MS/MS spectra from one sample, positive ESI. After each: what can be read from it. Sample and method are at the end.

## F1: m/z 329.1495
{"mz_values": [63.932,70.066,72.081,84.081,86.097,116.071,129.102,166.086,283.143,329.148], "intensity_values": [7,15,18,27,13,6,11,20,12,100], "ion": ["","C4H8N+","C4H10N+","C5H10N+","C5H12N+","C5H10NO2+","C6H13N2O+","C9H12NO2+","C17H19N2O2+ loss of CH2O2","C18H21N2O4+ precursor"]}
Result: Ion C18H21N2O4+, likely [M+H]+ of C18H20N2O4; structure open. Retention 0.8 min.

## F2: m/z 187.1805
{"mz_values": [57.071,69.071,85.065,86.097,102.092,103.123,114.092,118.065,128.107,142.032,144.081,145.134,146.060,170.060,170.154,187.180], "intensity_values": [6,2,9,100,2,9,6,3,2,3,3,3,18,1,42,59], "ion": ["C4H9+","","C5H9O+","C5H12N+","","C5H15N2+ loss of C5H8O","C6H12NO+ loss of C4H11N","","","","","","","","C10H20NO+ loss of NH3","C10H23N2O+ precursor"]}
Result: Ion C10H23N2O+, likely [M+H]+ of C10H22N2O; structure open. Likely class: Carboximidic acids and derivatives. Retention 0.9 min.
Chance of each structure for C10H22N2O [M+H]+: C5:0 Cadaverine, CCCCC(=O)NCCCCCN (in silico): 8%; N-(5-aminopentyl)-3-methylbutanamide, CC(C)CC(=O)NCCCCCN (in silico): 4%; none of these: 88%

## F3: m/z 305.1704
{"mz_values": [70.066,74.061,82.066,84.081,86.097,100.076,116.071,120.081,128.071,129.102,130.087,132.102,136.076,146.081,147.112,152.071,169.134,215.140,224.983,241.154,243.113,259.166,287.102,287.160,298.072], "intensity_values": [7,3,5,17,15,100,10,4,3,4,4,11,4,64,4,3,3,7,3,5,5,28,8,8,3], "ion": ["C4H8N+","","C5H8N+","C5H10N+","C5H12N+","C5H10NO+","C5H10NO2+","","","C6H13N2O+","C6H12NO2+","C6H14NO2+","","C6H12NO3+","","","","C10H19N2O3+ loss of C3H6O3","","C12H21N2O3+ loss of CH2O2 + H2O","","C12H23N2O4+ loss of CH2O2","","C13H23N2O5+ loss of H2O",""]}
Result: Ion C13H25N2O6+, likely [M+H]+ of C13H24N2O6; structure open. Likely class: Carboxylic acids and derivatives. Retention 0.9 min.
Chance of each structure for C13H24N2O6 [M+H]+: CCC(C)C(NC(=O)C(NC(C)C(=O)O)C(C)O)C(=O)O (in silico): 5%; CCC(C)C(NC(=O)C(C)NC(C(=O)O)C(C)O)C(=O)O (in silico): 5%; none of these: 90%

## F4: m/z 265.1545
{"mz_values": [70.066,84.081,86.097,91.055,120.081,121.088,129.103,132.081,164.074,166.086,176.070,178.086,182.090,205.097,219.114,219.149,223.107,236.294,237.947,247.109,265.155], "intensity_values": [7,15,11,4,4,6,10,13,3,11,4,41,2,10,4,16,10,3,3,4,100], "ion": ["C4H8N+","C5H10N+","C5H12N+","C7H7+","C8H10N+","C8H11N+•","C6H13N2O+","C9H10N+","","C9H12NO2+ loss of C5H9NO","C10H10NO2+ loss of C4H11NO","C10H12NO2+ loss of C4H9NO","","C11H13N2O2+ loss of C3H8O","C12H15N2O2+ loss of C2H6O","C13H19N2O+ loss of CH2O2","C11H15N2O3+ loss of C3H6","","","","C14H21N2O3+ precursor"]}
Result: Ion formula C14H21N2O3+; adduct and structure open. Likely class: Carboxylic acids and derivatives. Retention 0.9 min.
Chance of each structure for C14H20N2O3 [M+H]+: CC(C)C(NC(=O)CNCc1ccccc1)C(=O)O: 14%; CC(C)NCC(=O)NC(Cc1ccccc1)C(=O)O: 11%; none of these: 75%

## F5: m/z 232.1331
{"mz_values": [55.055,69.019,70.066,72.081,73.085,84.081,86.097,87.100,93.914,110.072,132.102,180.104,186.168,193.035,214.086,232.133], "intensity_values": [5,3,4,100,36,5,25,8,2,3,4,4,3,3,4,67], "ion": ["C4H7+","","","C4H10N+","","C5H10N+","C5H12N+","","","","C6H14NO2+","","","","","C14H18NO2+ precursor"]}
Result: Ion formula C14H18NO2+; adduct and structure open. Retention 1.0 min.

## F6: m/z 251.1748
{"mz_values": [56.906,57.019,57.022,69.071,72.081,80.050,84.081,85.866,86.097,98.885,103.123,110.072,120.975,121.065,129.102,130.086,147.113,149.059,178.788,234.149,251.175], "intensity_values": [2,2,2,8,3,2,13,3,100,3,6,5,3,10,5,6,5,18,3,24,83], "ion": ["","","","C5H9+","","","C5H10N+","","C5H12N+","","C5H15N2+","","","C8H9O+","C6H13N2O+","C6H12NO2+","C6H15N2O2+","C9H9O2+","","C14H20NO2+ loss of NH3","C14H23N2O2+ precursor"]}
Result: Ion C14H23N2O2+, likely [M+H]+ of C14H22N2O2; structure open. Retention 1.1 min.
Chance of each structure for C14H22N2O2 [M+H]+: NCCCCCNC(=O)CCc1ccccc1O (in silico): 14%; NCCCCCNC(=O)CCc1ccc(O)cc1 (in silico): 7%; none of these: 79%

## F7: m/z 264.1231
{"mz_values": [70.066,72.082,84.045,84.081,86.097,87.100,93.070,121.029,126.091,129.103,179.037,218.118,246.113,264.124], "intensity_values": [8,6,5,12,31,12,9,15,6,12,21,10,19,100], "ion": ["C4H8N+","C4H10N+","C4H6NO+","C5H10N+","C5H12N+","","C7H9+","C7H5O2+","C7H12NO+","","","C13H16NO2+ loss of CH2O2","C14H16NO3+ loss of H2O","C14H18NO4+ precursor"]}
Result: Ion formula C14H18NO4+; adduct and structure open. Retention 1.1 min.

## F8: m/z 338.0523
{"mz_values": [70.066,71.061,72.081,84.081,86.097,120.081,138.012,155.039,176.107,189.026,191.103,221.128,249.124,259.079], "intensity_values": [2,20,3,2,2,3,1,14,2,100,1,2,1,17], "ion": ["","C3H7N2+","","","","","","C5H7N4S+ (*Cc1csc(N=C(N)N)n1)","","C5H9N4S2+ (*SCc1csc(N=C(N)N)n1)","","","","C8H15N6S2+ (*N=C(N)CCSCc1csc(N=C(N)N)n1)"]}
Result: famotidine, NC(N)=Nc1nc(CSCCC(N)=NS(N)(=O)=O)cs1; C8H15N7O2S3, [M+H]+. No standard was run. Likely class: Azoles. Retention 1.1 min.
Chance of each structure for C8H15N7O2S3 [M+H]+: famotidine, NC(N)=Nc1nc(CSCCC(N)=NS(N)(=O)=O)cs1: 94%; none of these: 6%

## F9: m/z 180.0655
{"mz_values": [69.954,74.896,79.055,80.050,84.081,106.065,108.045,124.075,125.024,134.060,145.065,152.070,162.038,163.075,180.065], "intensity_values": [2,2,6,5,3,20,100,2,3,39,2,63,3,3,23], "ion": ["","","C6H7+","C5H6N+","","C7H8N+ loss of C2H2O3","C6H6NO+ loss of C3H4O2","","","C8H8NO+ loss of CH2O2","","C8H10NO2+ loss of CO","","","C9H10NO3+ precursor"]}
Result: Ion formula C9H10NO3+; adduct and structure open. Retention 1.2 min.
Chance of each structure: 2-[2-formyl-5-(hydroxymethyl)pyrrol-1-yl]propanoic acid, CC(C(=O)O)n1c(C=O)ccc1CO as [M+H-H2O]+ (in silico): 17%; CC1C(=O)OCc2ccc(C=O)n21 as [M+H]+: 4%; none of these: 79%

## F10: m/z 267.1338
{"mz_values": [58.931,59.946,69.071,70.065,76.040,83.050,85.944,88.040,90.055,96.045,97.065,115.035,118.902,120.081,205.936,221.128,248.203,267.134], "intensity_values": [3,3,9,4,7,4,3,9,7,76,4,3,4,13,3,4,3,100], "ion": ["","","C5H9+","C4H8N+","C2H6NO2+","C5H7O+","","C3H6NO2+","C3H8NO2+","C5H6NO+","C6H9O+","","","C8H10N+","","C12H17N2O2+ loss of CH2O2","","C13H19N2O4+ precursor"]}
Result: Ion C13H19N2O4+, likely [M+H]+ of C13H18N2O4; structure open. Likely class: Carboxylic acids and derivatives. Retention 1.2 min.

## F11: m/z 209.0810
{"mz_values": [61.002,70.066,96.044,99.044,103.055,117.070,123.045,131.049,135.080,145.065,147.044,149.060,156.928,163.075,163.087,171.828,191.069,203.938,209.080], "intensity_values": [2,3,3,3,7,3,17,39,3,7,9,100,2,9,4,3,5,3,8], "ion": ["","","","","C8H7+","","C7H7O2+ loss of C4H6O2","C9H7O+ loss of C2H6O3","","C10H9O+ loss of CH2O2 + H2O","C9H7O2+ loss of C2H6O2","C9H9O2+ loss of C2H4O2","","C10H11O2+ loss of CH2O2","","","","","C11H13O4+ precursor"]}
Result: Ion formula C11H13O4+; adduct and structure open. Retention 1.2 min.

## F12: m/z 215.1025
{"mz_values": [70.066,72.081,84.081,86.097,109.040,129.102,134.080,139.086,144.081,151.086,164.093,169.097,170.060,179.070,187.144,197.093,215.102], "intensity_values": [6,6,11,13,7,6,4,6,8,100,4,70,7,4,5,39,11], "ion": ["C4H8N+","C4H10N+","C5H10N+","C5H12N+","C5H5N2O+","C6H13N2O+ loss of C3H2O3","","C7H11N2O+ loss of C2H4O3","","C8H11N2O+ loss of CH2O2 + H2O","","C8H13N2O2+ loss of CH2O2","","","","C9H13N2O3+ loss of H2O","C9H15N2O4+ precursor"]}
Result: Ion C9H15N2O4+, likely [M+H]+ of C9H14N2O4; structure open. Likely class: Carboxylic acids and derivatives. Retention 1.2 min.
Chance of each structure for C9H14N2O4 [M+H]+: 4-oxo-4-[(2-oxopiperidin-3-yl)amino]butanoic acid, O=C(O)CCC(=O)NC1CCCNC1=O: 10%; none of these: 90%

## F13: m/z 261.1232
{"mz_values": [56.050,59.974,70.066,71.061,84.045,84.081,86.097,107.050,110.072,120.081,129.102,130.086,136.076,147.044,147.113,149.023,154.073,155.081,191.021,233.129,261.124], "intensity_values": [4,4,80,5,5,19,23,26,6,12,15,5,55,7,11,6,6,15,7,6,100], "ion": ["","","C4H8N+","","","","","C7H7O+","","","","","C8H10NO+","C9H7O2+","","","","C7H11N2O2+","","C13H17N2O2+ loss of CO","C14H17N2O3+ precursor"]}
Result: Level 3: C14H16N2O3 | [M+H]+ | cyclo(tyrosyl-prolyl) or isomer | O=C1C(Cc2ccc(O)cc2)N=C(O)C2CCCN12. (Organic acids and derivatives / Carboxylic acids and derivatives). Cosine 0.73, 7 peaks. Retention 1.2 min.

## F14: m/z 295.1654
{"mz_values": [81.034,84.045,84.081,86.097,91.055,119.049,120.081,121.065,130.050,130.086,132.102,136.076,152.107,166.086,182.081,249.159,250.144,278.138,295.165], "intensity_values": [3,2,2,16,4,6,12,2,1,2,4,100,1,6,1,4,1,1,8], "ion": ["","C4H6NO+","C5H10N+","C5H12N+","C7H7+","C8H7O+","C8H10N+","C8H9O+","","C6H12NO2+","C6H14NO2+","C8H10NO+","","C9H12NO2+","","C14H21N2O2+ loss of CH2O2","C14H20NO3+ loss of CH3NO","C15H20NO4+ loss of NH3","C15H23N2O4+ precursor"]}
Result: [M+H]+ of H-Tyr-Leu-OH (C15H22N2O4); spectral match. CC(C)CC(NC(=O)C(N)Cc1ccc(O)cc1)C(=O)O Stereochemistry is not determined. Class: Carboxylic acids and derivatives. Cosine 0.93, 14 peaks. Retention 1.3 min.

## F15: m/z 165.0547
{"mz_values": [68.998,69.034,81.070,91.055,95.049,109.065,119.049,123.044,137.060,147.080,165.055], "intensity_values": [2,4,3,3,2,8,3,29,100,1,79], "ion": ["","C4H5O+ loss of C5H4O2","","","","C7H9O+ loss of C2O2","","C7H7O2+ loss of C2H2O","C8H9O2+ loss of CO","","C9H9O3+ precursor"]}
Result: Ion formula C9H9O3+; adduct and structure open. Retention 1.3 min.

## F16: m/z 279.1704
{"mz_values": [60.088,70.066,84.081,86.097,89.966,104.052,105.070,112.998,114.066,121.089,123.897,149.024,166.087,233.165,279.170], "intensity_values": [3,8,7,10,4,5,4,4,12,8,4,14,25,13,100], "ion": ["","C4H8N+","C5H10N+","C5H12N+","","","C8H9+","C3HN2O3+","","C8H11N+•","","C8H5O3+","C9H12NO2+","C14H21N2O+ loss of CH2O2","C15H23N2O3+ precursor"]}
Result: Tentative composition C15H23N2O3+. Retention 1.4 min.

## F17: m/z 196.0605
{"mz_values": [84.081,108.045,110.060,122.061,126.055,136.039,150.055,152.071,154.049,178.050,187.173,188.898,196.060], "intensity_values": [1,9,4,1,2,59,2,6,5,100,1,1,61], "ion": ["","C6H6NO+ loss of C3H4O3","","","","C7H6NO2+ loss of C2H4O2","","C8H10NO2+ loss of CO2","C7H8NO3+ loss of C2H2O","C9H8NO3+ loss of H2O","","","C9H10NO4+ precursor"]}
Result: Ion C9H10NO4+, likely [M+H]+ of C9H9NO4; structure open. Retention 1.4 min.

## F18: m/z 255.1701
{"mz_values": [69.071,70.066,72.081,84.081,114.128,158.118,227.176,237.122,255.170], "intensity_values": [5,20,6,9,11,62,100,7,69], "ion": ["C5H9+","C4H8N+","C4H10N+","C5H10N+","C7H16N+","C8H16NO2+ loss of C5H7NO","C12H23N2O2+ loss of CO","","C13H23N2O3+ precursor"]}
Result: Tentative composition C13H23N2O3+. Retention 1.5 min.

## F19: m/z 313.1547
{"mz_values": [56.053,66.044,70.066,72.081,84.081,86.097,120.081,121.089,148.076,153.097,166.086,166.099,229.130,251.073,267.150,313.154], "intensity_values": [3,4,6,5,7,5,8,13,6,4,29,7,4,4,12,100], "ion": ["","","C4H8N+","C4H10N+","C5H10N+","C5H12N+","C8H10N+","C8H11N+•","C9H10NO+","","C9H12NO2+","C10H14O2+•","","","C17H19N2O+ loss of CH2O2","C18H21N2O3+ precursor"]}
Result: Ion C18H21N2O3+, likely [M+H]+ of C18H20N2O3; structure open. Likely class: Carboxylic acids and derivatives. Retention 1.5 min.
Chance of each structure for C18H20N2O3 [M+H]+: Phe-Phe, NC(Cc1ccccc1)C(=O)NC(Cc1ccccc1)C(=O)O: 14%; none of these: 86%

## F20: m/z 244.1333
{"mz_values": [70.066,74.023,84.081,85.085,86.097,129.103,149.060,149.107,180.100,214.086,229.110,244.133], "intensity_values": [2,1,14,2,1,2,2,2,1,5,23,100], "ion": ["C4H8N+","","C5H10N+","","C5H12N+","","C9H9O2+ loss of C6H9N","","","C13H12NO2+ loss of C2H6","C14H15NO2+•","C15H18NO2+ precursor"]}
Result: Ion formula C15H18NO2+; adduct and structure open. Retention 1.6 min.
Chance of each structure for C15H17NO2 [M+H]+: 4-methoxy-N-(4-methoxyphenyl)-N-methylaniline, COc1ccc(N(C)c2ccc(OC)cc2)cc1: 17%; none of these: 83%

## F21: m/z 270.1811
{"mz_values": [58.066,70.066,72.082,77.934,82.066,84.081,86.097,98.097,110.097,112.112,116.071,124.076,125.071,127.123,128.108,130.086,142.086,155.118,156.102,157.109,173.129,209.128,225.171,227.139,242.197,252.170,253.155,270.181], "intensity_values": [28,29,2,2,2,83,5,5,100,4,9,2,3,56,2,7,5,13,6,3,41,8,2,6,3,17,40,70], "ion": ["C3H8N+","C4H8N+","","","","C5H10N+","C5H12N+","C6H12N+","C7H12N+","C7H14N+","C5H10NO2+","","","C7H15N2+","","C6H12NO2+","C7H12NO2+","C8H15N2O+","C8H14NO2+","","C8H17N2O2+ loss of C5H7NO","C11H17N2O2+ loss of C2H7NO","","C11H19N2O3+ loss of C2H5N","","C13H22N3O2+ loss of H2O","C13H21N2O3+ loss of NH3","C13H24N3O3+ precursor"]}
Result: Ion C13H24N3O3+, likely [M+H]+ of C13H23N3O3; structure open. Likely class: Carboxylic acids and derivatives. Retention 1.6 min.

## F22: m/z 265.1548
{"mz_values": [55.055,70.066,72.081,80.050,84.081,86.097,88.040,120.081,136.955,166.087,177.053,253.169,265.155], "intensity_values": [6,5,100,10,6,13,4,30,4,13,4,4,31], "ion": ["C4H7+","C4H8N+","C4H10N+ valine immonium","","C5H10N+","C5H12N+","","C8H10N+ phenylalanine immonium","","C9H12NO2+ (*NC(Cc1ccccc1)C(=O)O)","","","C14H21N2O3+ precursor"]}
Result: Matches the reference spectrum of Valylphenylalanine. Formula C14H20N2O3, ion [M+H]+, structure CC(C)C(N)C(=O)NC(Cc1ccccc1)C(=O)O. (Carboxylic acids and derivatives). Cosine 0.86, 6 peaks. Retention 1.7 min.

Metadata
Sample origin: Homo sapiens
MS platform: Q Exactive
Study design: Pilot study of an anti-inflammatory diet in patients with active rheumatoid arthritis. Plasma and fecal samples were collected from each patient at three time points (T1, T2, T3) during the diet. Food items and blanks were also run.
This injection: treatment: anti-inflammatory diet; material: feces; extract: methanol-water (1:1); clinical group: rheumatoid arthritis; time: visit T2; method: C18 reverse phase, ESI positive, Q Exactive
Data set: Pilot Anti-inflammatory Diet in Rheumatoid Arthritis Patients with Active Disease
